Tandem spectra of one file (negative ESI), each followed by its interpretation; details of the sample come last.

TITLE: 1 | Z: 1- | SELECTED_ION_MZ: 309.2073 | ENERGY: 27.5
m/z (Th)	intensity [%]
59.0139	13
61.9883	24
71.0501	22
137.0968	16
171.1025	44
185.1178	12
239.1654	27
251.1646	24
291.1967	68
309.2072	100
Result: Composition C18H29O4-; not identified further. Estimated probability 1.00.
Annotated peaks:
- 309.2072 precursor
- 291.1967 C18H27O3- (loss of H2O)
- 251.1646 C15H23O3- (loss of C3H6O)
- 239.1654 C14H23O3- (loss of C4H6O)
- 185.1178 C10H17O3-
- 171.1025 C9H15O3-
- 137.0968 C9H13O-
- 71.0501 C4H7O-
- 59.0139 C2H3O2-

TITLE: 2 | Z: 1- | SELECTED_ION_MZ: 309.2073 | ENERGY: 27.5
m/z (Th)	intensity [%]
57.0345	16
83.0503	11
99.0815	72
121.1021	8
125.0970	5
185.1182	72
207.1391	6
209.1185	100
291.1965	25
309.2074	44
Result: Composition C18H29O4-; not identified further. Estimated probability 1.00.
Annotated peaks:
- 309.2074 precursor
- 291.1965 C18H27O3- (loss of H2O)
- 209.1185 C12H17O3-
- 207.1391 C13H19O2-
- 185.1182 C10H17O3-
- 125.0970 C8H13O-
- 121.1021 C9H13-
- 99.0815 C6H11O-
- 83.0503 C5H7O-
- 57.0345 C3H5O-

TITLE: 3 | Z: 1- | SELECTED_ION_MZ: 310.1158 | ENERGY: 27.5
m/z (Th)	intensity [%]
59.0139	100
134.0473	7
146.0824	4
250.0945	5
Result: Composition C12H16N5O5-; not identified further. Estimated probability 1.00.
Annotated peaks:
- 250.0945 C10H12N5O3- (loss of C2H4O2)
- 134.0473 C5H4N5-
- 59.0139 C2H3O2-
Structure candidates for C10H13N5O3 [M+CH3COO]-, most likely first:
- cordycepin, Nc1ncnc2c1ncn2C1OC(CO)CC1O, p=0.16
- Deoxyadenosine, Nc1ncnc2c1ncn2C1CC(O)C(CO)O1, p=0.04
- 5'-deoxyadenosine, CC1OC(n2cnc3c(N)ncnc32)C(O)C1O, p=0.04
- not listed, p=0.76

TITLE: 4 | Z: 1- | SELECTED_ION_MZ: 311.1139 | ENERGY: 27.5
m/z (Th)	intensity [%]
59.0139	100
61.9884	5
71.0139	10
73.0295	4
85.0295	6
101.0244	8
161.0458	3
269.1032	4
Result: Level 3: related to the [M-H]- ion of Salidroside, OCC1OC(OCCc2ccc(O)cc2)C(O)C(O)C1O, with +C (+12.0000 Da). (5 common, 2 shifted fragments) Ion C15H19O7-, neutral C15H20O7. The formula is firmer than the structure. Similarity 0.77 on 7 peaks.
Annotated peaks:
- 101.0244 C4H5O3-
- 85.0295 C4H5O2-
- 73.0295 C3H5O2-
- 71.0139 C3H3O2-
- 59.0139 C2H3O2-

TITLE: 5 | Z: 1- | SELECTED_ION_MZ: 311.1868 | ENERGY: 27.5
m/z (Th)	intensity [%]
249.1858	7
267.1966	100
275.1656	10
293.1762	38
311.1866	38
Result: Ion C17H27O5-, likely [M-H]- of C17H28O5; structure open. Estimated probability 0.98.
Annotated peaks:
- 311.1866 precursor
- 293.1762 C17H25O4- (loss of H2O)
- 275.1656 C17H23O3- (loss of 2 H2O)
- 267.1966 C16H27O3- (loss of CO2)
- 249.1858 C16H25O2- (loss of CH2O3)
Structure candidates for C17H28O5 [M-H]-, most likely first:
- 11-(2-hydroxy-3,4-dimethyl-5-oxofuran-2-yl)undecanoic acid, CC1=C(C)C(O)(CCCCCCCCCCC(=O)O)OC1=O, p=0.35
- not listed, p=0.65

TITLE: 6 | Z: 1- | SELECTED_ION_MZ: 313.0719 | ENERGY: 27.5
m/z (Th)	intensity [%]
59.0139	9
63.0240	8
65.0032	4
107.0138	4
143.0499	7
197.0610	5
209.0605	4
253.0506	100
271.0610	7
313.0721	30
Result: [(2S,3S)-5,7-dihydroxy-4-oxo-2-phenyl-2,3-dihydrochromen-3-yl] acetate, C17H14O6, [M-H]-, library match (level 2). SMILES CC(=O)OC1C(=O)c2c(O)cc(O)cc2OC1c1ccccc1 Regioisomers cannot be ruled out by MS2.
Annotated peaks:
- 313.0721 precursor
- 271.0610 C15H11O5- (loss of C2H2O)
- 253.0506 C15H9O4- from *C1C(=O)c2c(O)cc(O)cc2OC1c1ccccc1
- 209.0605 C14H9O2-
- 197.0610 C13H9O2-
- 143.0499 C10H7O-
- 65.0032 C4HO-
- 63.0240 C5H3-
- 59.0139 C2H3O2- acetate or sugar cross-ring ion

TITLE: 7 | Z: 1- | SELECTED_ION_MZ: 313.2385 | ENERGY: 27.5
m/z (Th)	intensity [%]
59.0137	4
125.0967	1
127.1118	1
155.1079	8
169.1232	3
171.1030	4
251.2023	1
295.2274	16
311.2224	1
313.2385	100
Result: Composition C18H33O4-; not identified further. Estimated probability 1.00.
Annotated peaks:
- 313.2385 precursor
- 295.2274 C18H31O3- (loss of H2O)
- 171.1030 C9H15O3-
- 169.1232 C10H17O2-
- 155.1079 C9H15O2-
- 125.0967 C8H13O-
- 59.0137 C2H3O2-

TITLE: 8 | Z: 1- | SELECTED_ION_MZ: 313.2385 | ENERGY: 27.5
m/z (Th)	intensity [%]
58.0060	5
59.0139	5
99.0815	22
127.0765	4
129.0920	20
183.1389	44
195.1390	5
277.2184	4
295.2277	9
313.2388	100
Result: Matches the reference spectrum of FA 18:1;O2: C18H34O4, ion [M-H]-. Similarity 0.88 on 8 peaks.
Annotated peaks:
- 313.2388 precursor
- 295.2277 C18H31O3- (loss of H2O)
- 195.1390 C12H19O2-
- 183.1389 C11H19O2-
- 129.0920 C7H13O2-
- 127.0765 C7H11O2-
- 99.0815 C6H11O-

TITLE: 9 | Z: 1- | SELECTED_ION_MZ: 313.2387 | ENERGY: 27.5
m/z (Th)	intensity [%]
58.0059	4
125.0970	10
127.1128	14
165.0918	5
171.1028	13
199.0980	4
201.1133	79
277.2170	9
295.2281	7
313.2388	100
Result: Lipid FA 18:1;O2 (C18H34O4, [M-H]-), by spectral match.
Annotated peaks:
- 313.2388 precursor
- 295.2281 C18H31O3- (loss of H2O)
- 277.2170 C18H29O2- (loss of 2 H2O)
- 201.1133 C10H17O4-
- 199.0980 C10H15O4-
- 171.1028 C9H15O3-
- 165.0918 C10H13O2-
- 127.1128 C8H15O-
- 125.0970 C8H13O-

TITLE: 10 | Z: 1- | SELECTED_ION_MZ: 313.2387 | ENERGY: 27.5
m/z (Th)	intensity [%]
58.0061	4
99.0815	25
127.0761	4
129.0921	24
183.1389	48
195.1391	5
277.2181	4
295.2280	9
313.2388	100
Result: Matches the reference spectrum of FA 18:1;O2: C18H34O4, ion [M-H]-. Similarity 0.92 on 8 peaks.
Annotated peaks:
- 313.2388 precursor
- 295.2280 C18H31O3- (loss of H2O)
- 195.1391 C12H19O2-
- 183.1389 C11H19O2-
- 129.0921 C7H13O2-
- 127.0761 C7H11O2-
- 99.0815 C6H11O-

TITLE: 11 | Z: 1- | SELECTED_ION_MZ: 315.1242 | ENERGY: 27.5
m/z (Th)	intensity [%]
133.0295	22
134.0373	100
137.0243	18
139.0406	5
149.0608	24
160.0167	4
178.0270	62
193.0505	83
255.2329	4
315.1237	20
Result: Ion C18H19O5-, likely [M-H]- of C18H20O5; structure open. Class: Cinnamic acids and derivatives. Estimated probability 0.93.
Annotated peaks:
- 315.1237 precursor
- 193.0505 C10H9O4-
- 178.0270 C9H6O4-•
- 149.0608 C9H9O2-
- 139.0406 C7H7O3-
- 137.0243 C7H5O3-
- 134.0373 C8H6O2-•
- 133.0295 C8H5O2-

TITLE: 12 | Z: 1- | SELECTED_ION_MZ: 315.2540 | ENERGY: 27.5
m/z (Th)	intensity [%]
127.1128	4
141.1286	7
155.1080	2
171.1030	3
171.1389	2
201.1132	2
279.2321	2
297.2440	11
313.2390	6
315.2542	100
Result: [M-H]- of 9,10-Dihydroxystearic acid (C18H36O4); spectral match. CCCCCCCCC(O)C(O)CCCCCCCC(=O)O Chain isomers are possible. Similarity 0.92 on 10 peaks.
Annotated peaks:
- 315.2542 precursor
- 297.2440 C18H33O3- (loss of H2O)
- 279.2321 C18H31O2- (loss of 2 H2O)
- 201.1132 C10H17O4-
- 171.1389 C10H19O2-
- 171.1030 C9H15O3-
- 155.1080 C9H15O2-
- 141.1286 C9H17O-
- 127.1128 C8H15O-

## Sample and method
Species named by the depositors: Triticum aestivum
MS platform: Q Exactive
Study: Reference metabolome of Triticum aestivum, several tissues, redundant spectra removed
